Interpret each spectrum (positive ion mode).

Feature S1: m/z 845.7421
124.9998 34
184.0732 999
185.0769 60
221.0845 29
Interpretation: [M+H]+ of SM 44:0;O2, C49H101N2O6P (rule-based lipid annotation). tR 3991 s.
Peak formulas, by exact mass: 184.0732: C5H15NO4P+

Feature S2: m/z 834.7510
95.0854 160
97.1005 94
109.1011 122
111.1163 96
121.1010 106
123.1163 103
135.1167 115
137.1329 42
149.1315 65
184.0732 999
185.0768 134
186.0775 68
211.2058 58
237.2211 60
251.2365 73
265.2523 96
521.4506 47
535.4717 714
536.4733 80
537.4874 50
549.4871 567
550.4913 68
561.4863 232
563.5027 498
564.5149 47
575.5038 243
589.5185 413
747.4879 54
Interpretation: triacylglycerol; TG 49:2; C52H96O6; [M+NH4]+. Sum composition; the individual chains are not resolved. tR 4201 s.
Peak formulas, by exact mass: 95.0854: C7H11+ | 97.1005: C7H13+ | 109.1011: C8H13+ | 111.1163: C8H15+ | 121.1010: C9H13+ | 123.1163: C9H15+ | 135.1167: C10H15+ | 137.1329: C10H17+ | 149.1315: C11H17+ | 211.2058: C14H27O+ | 237.2211: C16H29O+ | 251.2365: C17H31O+ | 265.2523: C18H33O+ | 535.4717: C34H63O4+ | 537.4874: C34H65O4+ | 549.4871: C35H65O4+ | 561.4863: C36H65O4+ | 563.5027: C36H67O4+ | 575.5038: C37H67O4+ | 589.5185: C38H69O4+

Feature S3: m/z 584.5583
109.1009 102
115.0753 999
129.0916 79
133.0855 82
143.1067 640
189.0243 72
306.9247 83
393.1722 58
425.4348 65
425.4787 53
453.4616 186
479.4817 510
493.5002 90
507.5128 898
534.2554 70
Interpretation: Tentative composition C36H74NO4+. tR 4034 s.
Peak formulas, by exact mass: 109.1009: C8H13+ | 115.0753: C6H11O2+ | 129.0916: C7H13O2+ | 143.1067: C8H15O2+ | 425.4348: C28H57O2+ | 479.4817: C32H63O2+ | 507.5128: C34H67O2+

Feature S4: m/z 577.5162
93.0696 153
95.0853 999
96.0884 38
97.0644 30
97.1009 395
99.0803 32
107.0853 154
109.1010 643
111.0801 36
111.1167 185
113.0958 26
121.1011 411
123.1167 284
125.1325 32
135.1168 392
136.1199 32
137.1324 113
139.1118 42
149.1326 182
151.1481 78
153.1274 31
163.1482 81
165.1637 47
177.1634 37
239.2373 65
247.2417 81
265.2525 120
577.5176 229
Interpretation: The ion is C37H69O4+. Class: Glycerolipids. tR 4025 s.
Peak formulas, by exact mass: 93.0696: C7H9+ | 95.0853: C7H11+ | 97.1009: C7H13+ | 107.0853: C8H11+ | 109.1010: C8H13+ | 111.1167: C8H15+ | 121.1011: C9H13+ | 123.1167: C9H15+ | 135.1168: C10H15+ | 137.1324: C10H17+ | 139.1118: C9H15O+ | 149.1326: C11H17+ | 151.1481: C11H19+ | 163.1482: C12H19+ | 165.1637: C12H21+ | 239.2373: C16H31O+ | 247.2417: C18H31+ | 265.2525: C18H33O+ | 577.5176: precursor

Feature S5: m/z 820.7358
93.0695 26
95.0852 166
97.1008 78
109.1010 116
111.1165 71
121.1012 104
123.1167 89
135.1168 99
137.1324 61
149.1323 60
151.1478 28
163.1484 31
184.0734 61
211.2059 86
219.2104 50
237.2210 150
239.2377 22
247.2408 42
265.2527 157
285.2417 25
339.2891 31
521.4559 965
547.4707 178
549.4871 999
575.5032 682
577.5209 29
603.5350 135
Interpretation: Lipid: TG 48:2 (C51H94O6, [M+NH4]+). tR 4174 s.
Peak formulas, by exact mass: 95.0852: C7H11+ | 97.1008: C7H13+ | 109.1010: C8H13+ | 111.1165: C8H15+ | 121.1012: C9H13+ | 123.1167: C9H15+ | 135.1168: C10H15+ | 137.1324: C10H17+ | 149.1323: C11H17+ | 211.2059: C14H27O+ | 219.2104: C16H27+ | 237.2210: C16H29O+ | 265.2527: C18H33O+ | 521.4559: C33H61O4+ | 547.4707: C35H63O4+ | 549.4871: C35H65O4+ | 575.5032: C37H67O4+ | 603.5350: C39H71O4+

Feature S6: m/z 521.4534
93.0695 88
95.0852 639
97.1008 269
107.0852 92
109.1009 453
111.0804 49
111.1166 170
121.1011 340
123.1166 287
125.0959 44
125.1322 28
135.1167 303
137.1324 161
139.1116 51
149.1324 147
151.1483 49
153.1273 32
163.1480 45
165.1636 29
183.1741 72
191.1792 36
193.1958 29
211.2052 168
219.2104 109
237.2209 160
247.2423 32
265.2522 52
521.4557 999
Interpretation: The ion is C33H61O4+. Class: Glycerolipids. tR 4182 s.
Peak formulas, by exact mass: 93.0695: C7H9+ | 95.0852: C7H11+ | 97.1008: C7H13+ | 107.0852: C8H11+ | 109.1009: C8H13+ | 111.0804: C7H11O+ | 111.1166: C8H15+ | 121.1011: C9H13+ | 123.1166: C9H15+ | 125.0959: C8H13O+ | 125.1322: C9H17+ | 135.1167: C10H15+ | 137.1324: C10H17+ | 139.1116: C9H15O+ | 149.1324: C11H17+ | 151.1483: C11H19+ | 153.1273: C10H17O+ | 163.1480: C12H19+ | 165.1636: C12H21+ | 183.1741: C12H23O+ | 191.1792: C14H23+ | 193.1958: C14H25+ | 211.2052: C14H27O+ | 219.2104: C16H27+ | 237.2209: C16H29O+ | 247.2423: C18H31+ | 265.2522: C18H33O+ | 521.4557: precursor

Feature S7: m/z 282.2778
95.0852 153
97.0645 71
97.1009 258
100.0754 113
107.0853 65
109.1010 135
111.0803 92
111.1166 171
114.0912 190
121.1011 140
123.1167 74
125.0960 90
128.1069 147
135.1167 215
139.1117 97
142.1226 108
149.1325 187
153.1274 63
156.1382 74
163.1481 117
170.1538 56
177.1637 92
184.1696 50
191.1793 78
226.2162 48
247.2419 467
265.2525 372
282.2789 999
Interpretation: Lipid FA 18:1 amide (C18H35NO, [M+H]+), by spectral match. Compound class: fatty acid amide. tR 4051 s.
Peak formulas, by exact mass: 95.0852: C7H11+ | 97.0645: C6H9O+ | 97.1009: C7H13+ | 100.0754: C5H10NO+ | 107.0853: C8H11+ | 109.1010: C8H13+ | 111.0803: C7H11O+ | 111.1166: C8H15+ | 114.0912: C6H12NO+ | 121.1011: C9H13+ | 123.1167: C9H15+ | 125.0960: C8H13O+ | 128.1069: C7H14NO+ | 135.1167: C10H15+ | 139.1117: C9H15O+ | 142.1226: C8H16NO+ | 149.1325: C11H17+ | 153.1274: C10H17O+ | 156.1382: C9H18NO+ | 170.1538: C10H20NO+ | 184.1696: C11H22NO+ | 226.2162: C14H28NO+ | 247.2419: C18H31+ | 265.2525: C18H33O+ | 282.2789: precursor

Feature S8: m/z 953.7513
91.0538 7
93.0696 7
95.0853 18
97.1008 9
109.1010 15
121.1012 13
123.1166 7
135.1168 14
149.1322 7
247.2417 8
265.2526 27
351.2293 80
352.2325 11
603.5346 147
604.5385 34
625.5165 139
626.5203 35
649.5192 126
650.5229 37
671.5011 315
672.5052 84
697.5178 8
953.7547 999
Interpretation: Tentative composition C61H102NaO6+. tR 4216 s.
Peak formulas, by exact mass: 95.0853: C7H11+ | 109.1010: C8H13+ | 121.1012: C9H13+ | 135.1168: C10H15+ | 265.2526: C18H33O+ | 351.2293: C22H32NaO2+ | 953.7547: precursor

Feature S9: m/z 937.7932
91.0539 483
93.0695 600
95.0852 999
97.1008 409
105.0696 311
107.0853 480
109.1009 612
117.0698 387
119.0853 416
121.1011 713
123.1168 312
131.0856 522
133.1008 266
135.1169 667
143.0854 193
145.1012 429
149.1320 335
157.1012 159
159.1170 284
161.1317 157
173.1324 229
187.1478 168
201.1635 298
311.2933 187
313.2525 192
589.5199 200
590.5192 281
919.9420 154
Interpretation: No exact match. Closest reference: TG 57:7 ([M+NH4]+ 936.8015), shifted by +0.9952 (+N -CH). Likely C59H101NO6, observed as [M+NH4]+. Treat the relationship as a lead only. tR 4213 s.
Peak formulas, by exact mass: 91.0539: C7H7+ | 93.0695: C7H9+ | 95.0852: C7H11+ | 97.1008: C7H13+ | 105.0696: C8H9+ | 107.0853: C8H11+ | 109.1009: C8H13+ | 117.0698: C9H9+ | 119.0853: C9H11+ | 121.1011: C9H13+ | 123.1168: C9H15+ | 131.0856: C10H11+ | 133.1008: C10H13+ | 135.1169: C10H15+ | 145.1012: C11H13+ | 149.1320: C11H17+ | 159.1170: C12H15+ | 161.1317: C12H17+ | 173.1324: C13H17+ | 187.1478: C14H19+ | 201.1635: C15H21+ | 313.2525: C22H33O+ | 589.5199: C38H69O4+

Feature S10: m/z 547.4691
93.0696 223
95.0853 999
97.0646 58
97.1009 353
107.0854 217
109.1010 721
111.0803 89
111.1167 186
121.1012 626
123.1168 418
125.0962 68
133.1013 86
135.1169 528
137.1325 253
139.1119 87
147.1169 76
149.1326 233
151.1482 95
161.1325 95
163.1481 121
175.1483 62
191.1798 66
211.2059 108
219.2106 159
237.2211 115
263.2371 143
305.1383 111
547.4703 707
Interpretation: The ion is C35H63O4+. Class: Glycerolipids. tR 4194 s.
Peak formulas, by exact mass: 93.0696: C7H9+ | 95.0853: C7H11+ | 97.0646: C6H9O+ | 97.1009: C7H13+ | 107.0854: C8H11+ | 109.1010: C8H13+ | 111.0803: C7H11O+ | 111.1167: C8H15+ | 121.1012: C9H13+ | 123.1168: C9H15+ | 125.0962: C8H13O+ | 133.1013: C10H13+ | 135.1169: C10H15+ | 137.1325: C10H17+ | 139.1119: C9H15O+ | 147.1169: C11H15+ | 149.1326: C11H17+ | 151.1482: C11H19+ | 161.1325: C12H17+ | 163.1481: C12H19+ | 175.1483: C13H19+ | 191.1798: C14H23+ | 211.2059: C14H27O+ | 219.2106: C16H27+ | 237.2211: C16H29O+ | 263.2371: C18H31O+ | 547.4703: precursor

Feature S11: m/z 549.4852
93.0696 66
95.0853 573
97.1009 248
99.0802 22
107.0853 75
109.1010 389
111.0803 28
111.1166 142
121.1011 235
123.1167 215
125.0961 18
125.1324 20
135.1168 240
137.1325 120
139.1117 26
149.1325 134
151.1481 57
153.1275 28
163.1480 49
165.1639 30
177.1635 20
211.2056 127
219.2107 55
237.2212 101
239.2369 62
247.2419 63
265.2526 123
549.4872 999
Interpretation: The ion is C35H65O4+. Class: Glycerolipids. tR 4176 s.
Peak formulas, by exact mass: 93.0696: C7H9+ | 95.0853: C7H11+ | 97.1009: C7H13+ | 107.0853: C8H11+ | 109.1010: C8H13+ | 111.0803: C7H11O+ | 111.1166: C8H15+ | 121.1011: C9H13+ | 123.1167: C9H15+ | 135.1168: C10H15+ | 137.1325: C10H17+ | 139.1117: C9H15O+ | 149.1325: C11H17+ | 151.1481: C11H19+ | 153.1275: C10H17O+ | 163.1480: C12H19+ | 165.1639: C12H21+ | 211.2056: C14H27O+ | 219.2107: C16H27+ | 237.2212: C16H29O+ | 239.2369: C16H31O+ | 247.2419: C18H31+ | 265.2526: C18H33O+ | 549.4872: precursor

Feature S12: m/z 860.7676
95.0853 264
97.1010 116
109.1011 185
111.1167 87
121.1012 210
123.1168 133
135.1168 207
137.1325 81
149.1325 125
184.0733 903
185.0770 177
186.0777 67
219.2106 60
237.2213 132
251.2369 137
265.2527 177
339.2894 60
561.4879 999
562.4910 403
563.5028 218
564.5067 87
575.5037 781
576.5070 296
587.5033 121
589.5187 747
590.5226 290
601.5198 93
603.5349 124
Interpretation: Lipid: TG 51:3 (C54H98O6, [M+NH4]+). tR 4211 s.
Peak formulas, by exact mass: 95.0853: C7H11+ | 97.1010: C7H13+ | 109.1011: C8H13+ | 111.1167: C8H15+ | 121.1012: C9H13+ | 123.1168: C9H15+ | 135.1168: C10H15+ | 137.1325: C10H17+ | 149.1325: C11H17+ | 219.2106: C16H27+ | 237.2213: C16H29O+ | 251.2369: C17H31O+ | 265.2527: C18H33O+ | 339.2894: C21H39O3+ | 561.4879: C36H65O4+ | 563.5028: C36H67O4+ | 575.5037: C37H67O4+ | 587.5033: C38H67O4+ | 589.5187: C38H69O4+ | 601.5198: C39H69O4+ | 603.5349: C39H71O4+

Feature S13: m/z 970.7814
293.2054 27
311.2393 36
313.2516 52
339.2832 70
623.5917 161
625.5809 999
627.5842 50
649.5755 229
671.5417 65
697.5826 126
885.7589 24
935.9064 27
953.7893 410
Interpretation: The ion is C63H104NO6+. Class: Glycerolipids. tR 4165 s.
Peak formulas, by exact mass: 313.2516: C22H33O+ | 625.5809: C42H75NO2+• | 649.5755: C41H77O5+ | 671.5417: C46H71O3+

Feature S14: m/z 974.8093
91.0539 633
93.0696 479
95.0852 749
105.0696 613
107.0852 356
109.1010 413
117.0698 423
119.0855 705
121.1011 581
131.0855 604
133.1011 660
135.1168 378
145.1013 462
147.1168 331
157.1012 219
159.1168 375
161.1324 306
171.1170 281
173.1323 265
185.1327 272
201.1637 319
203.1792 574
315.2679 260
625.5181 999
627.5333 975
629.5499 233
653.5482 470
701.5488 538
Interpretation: Lipid: TG 60:9 (C63H104O6, [M+NH4]+). tR 4214 s.
Peak formulas, by exact mass: 91.0539: C7H7+ | 93.0696: C7H9+ | 95.0852: C7H11+ | 105.0696: C8H9+ | 107.0852: C8H11+ | 109.1010: C8H13+ | 117.0698: C9H9+ | 119.0855: C9H11+ | 121.1011: C9H13+ | 131.0855: C10H11+ | 133.1011: C10H13+ | 135.1168: C10H15+ | 145.1013: C11H13+ | 147.1168: C11H15+ | 157.1012: C12H13+ | 159.1168: C12H15+ | 161.1324: C12H17+ | 171.1170: C13H15+ | 173.1323: C13H17+ | 185.1327: C14H17+ | 201.1637: C15H21+ | 203.1792: C15H23+ | 315.2679: C22H35O+ | 625.5181: C41H69O4+ | 627.5333: C41H71O4+ | 629.5499: C41H73O4+ | 653.5482: C43H73O4+ | 701.5488: C47H73O4+

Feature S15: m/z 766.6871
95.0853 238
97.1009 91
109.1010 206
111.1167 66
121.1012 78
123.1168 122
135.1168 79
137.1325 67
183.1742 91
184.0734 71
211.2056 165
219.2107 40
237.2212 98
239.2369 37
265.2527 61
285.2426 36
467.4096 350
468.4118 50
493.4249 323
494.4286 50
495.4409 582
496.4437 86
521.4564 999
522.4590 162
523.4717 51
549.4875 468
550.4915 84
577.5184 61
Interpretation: Lipid: TG 44:1 (C47H88O6, [M+NH4]+). tR 4115 s.
Peak formulas, by exact mass: 95.0853: C7H11+ | 97.1009: C7H13+ | 109.1010: C8H13+ | 111.1167: C8H15+ | 121.1012: C9H13+ | 123.1168: C9H15+ | 135.1168: C10H15+ | 137.1325: C10H17+ | 183.1742: C12H23O+ | 211.2056: C14H27O+ | 237.2212: C16H29O+ | 265.2527: C18H33O+ | 467.4096: C29H55O4+ | 493.4249: C31H57O4+ | 495.4409: C31H59O4+ | 521.4564: C33H61O4+ | 523.4717: C33H63O4+ | 549.4875: C35H65O4+ | 577.5184: C37H69O4+

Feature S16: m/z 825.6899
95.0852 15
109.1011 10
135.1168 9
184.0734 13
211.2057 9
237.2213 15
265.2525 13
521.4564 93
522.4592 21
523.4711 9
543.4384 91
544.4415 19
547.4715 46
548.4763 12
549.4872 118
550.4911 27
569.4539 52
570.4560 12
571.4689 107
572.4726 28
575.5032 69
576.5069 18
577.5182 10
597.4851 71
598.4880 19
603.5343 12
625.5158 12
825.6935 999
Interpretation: Ion C51H94NaO6+, likely [M+Na]+ of C51H94O6; structure open. Class: Glycerolipids. tR 4182 s.
Peak formulas, by exact mass: 95.0852: C7H11+ | 109.1011: C8H13+ | 135.1168: C10H15+ | 184.0734: C9H12O4+• | 211.2057: C14H27O+ | 237.2213: C16H29O+ | 265.2525: C18H33O+ | 521.4564: C33H61O4+ | 569.4539: C35H62NaO4+ | 571.4689: C35H64NaO4+ | 597.4851: C37H66NaO4+ | 625.5158: C39H70NaO4+ | 825.6935: precursor

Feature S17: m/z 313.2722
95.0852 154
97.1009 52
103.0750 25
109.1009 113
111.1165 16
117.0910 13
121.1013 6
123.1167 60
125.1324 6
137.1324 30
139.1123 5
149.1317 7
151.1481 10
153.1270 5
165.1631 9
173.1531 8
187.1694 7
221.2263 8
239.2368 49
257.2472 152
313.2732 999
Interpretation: The ion is C19H37O3+. Class: Glycerolipids. tR 4014 s.
Peak formulas, by exact mass: 95.0852: C7H11+ | 97.1009: C7H13+ | 103.0750: C5H11O2+ | 109.1009: C8H13+ | 111.1165: C8H15+ | 117.0910: C6H13O2+ | 123.1167: C9H15+ | 137.1324: C10H17+ | 149.1317: C11H17+ | 151.1481: C11H19+ | 165.1631: C12H21+ | 173.1531: C10H21O2+ | 187.1694: C11H23O2+ | 221.2263: C16H29+ | 239.2368: C16H31O+ | 257.2472: C16H33O2+ | 313.2732: precursor

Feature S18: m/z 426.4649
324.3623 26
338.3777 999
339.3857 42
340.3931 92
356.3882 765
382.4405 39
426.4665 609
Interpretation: The ion is C28H60NO+. tR 4097 s.
Peak formulas, by exact mass: 338.3777: C23H48N+ | 340.3931: C23H50N+ | 356.3882: C23H50NO+ | 426.4665: precursor

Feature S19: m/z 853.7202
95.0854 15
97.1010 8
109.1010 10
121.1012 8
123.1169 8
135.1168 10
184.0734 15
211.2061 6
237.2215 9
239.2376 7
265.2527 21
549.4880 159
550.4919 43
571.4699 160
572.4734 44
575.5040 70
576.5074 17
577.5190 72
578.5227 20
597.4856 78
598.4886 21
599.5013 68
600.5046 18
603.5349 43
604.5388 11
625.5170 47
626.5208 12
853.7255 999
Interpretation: Ion C53H98NaO6+, likely [M+Na]+ of C53H98O6; structure open. tR 4229 s.
Peak formulas, by exact mass: 95.0854: C7H11+ | 97.1010: C7H13+ | 109.1010: C8H13+ | 121.1012: C9H13+ | 123.1169: C9H15+ | 135.1168: C10H15+ | 237.2215: C16H29O+ | 239.2376: C16H31O+ | 265.2527: C18H33O+ | 549.4880: C35H65O4+ | 575.5040: C37H67O4+ | 597.4856: C37H66NaO4+ | 603.5349: C39H71O4+ | 625.5170: C39H70NaO4+ | 853.7255: precursor

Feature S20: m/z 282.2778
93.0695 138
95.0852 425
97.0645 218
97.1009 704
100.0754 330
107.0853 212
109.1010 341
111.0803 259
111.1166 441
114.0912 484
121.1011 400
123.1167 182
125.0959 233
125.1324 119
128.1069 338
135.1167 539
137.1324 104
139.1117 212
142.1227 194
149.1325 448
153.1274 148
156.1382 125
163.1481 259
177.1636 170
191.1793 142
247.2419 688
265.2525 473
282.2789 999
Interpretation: [M+H]+ of FA 18:1 amide, C18H35NO; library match, given at the level the spectrum supports. (fatty acid amide). tR 4117 s.
Peak formulas, by exact mass: 93.0695: C7H9+ | 95.0852: C7H11+ | 97.0645: C6H9O+ | 97.1009: C7H13+ | 100.0754: C5H10NO+ | 107.0853: C8H11+ | 109.1010: C8H13+ | 111.0803: C7H11O+ | 111.1166: C8H15+ | 114.0912: C6H12NO+ | 121.1011: C9H13+ | 123.1167: C9H15+ | 125.0959: C8H13O+ | 125.1324: C9H17+ | 128.1069: C7H14NO+ | 135.1167: C10H15+ | 137.1324: C10H17+ | 139.1117: C9H15O+ | 142.1227: C8H16NO+ | 149.1325: C11H17+ | 153.1274: C10H17O+ | 156.1382: C9H18NO+ | 247.2419: C18H31+ | 265.2525: C18H33O+ | 282.2789: precursor

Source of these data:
Organism: Homo sapiens
MS platform: LTQ Orbitrap Velos
Study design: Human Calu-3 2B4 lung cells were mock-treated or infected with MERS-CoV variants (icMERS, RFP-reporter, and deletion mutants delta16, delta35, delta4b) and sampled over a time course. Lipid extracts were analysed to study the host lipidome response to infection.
Material: Calu-3 2B4 cells
Treatment: mock infection
Method: lipidomics, positive mode
Time: 3 hours
Dataset: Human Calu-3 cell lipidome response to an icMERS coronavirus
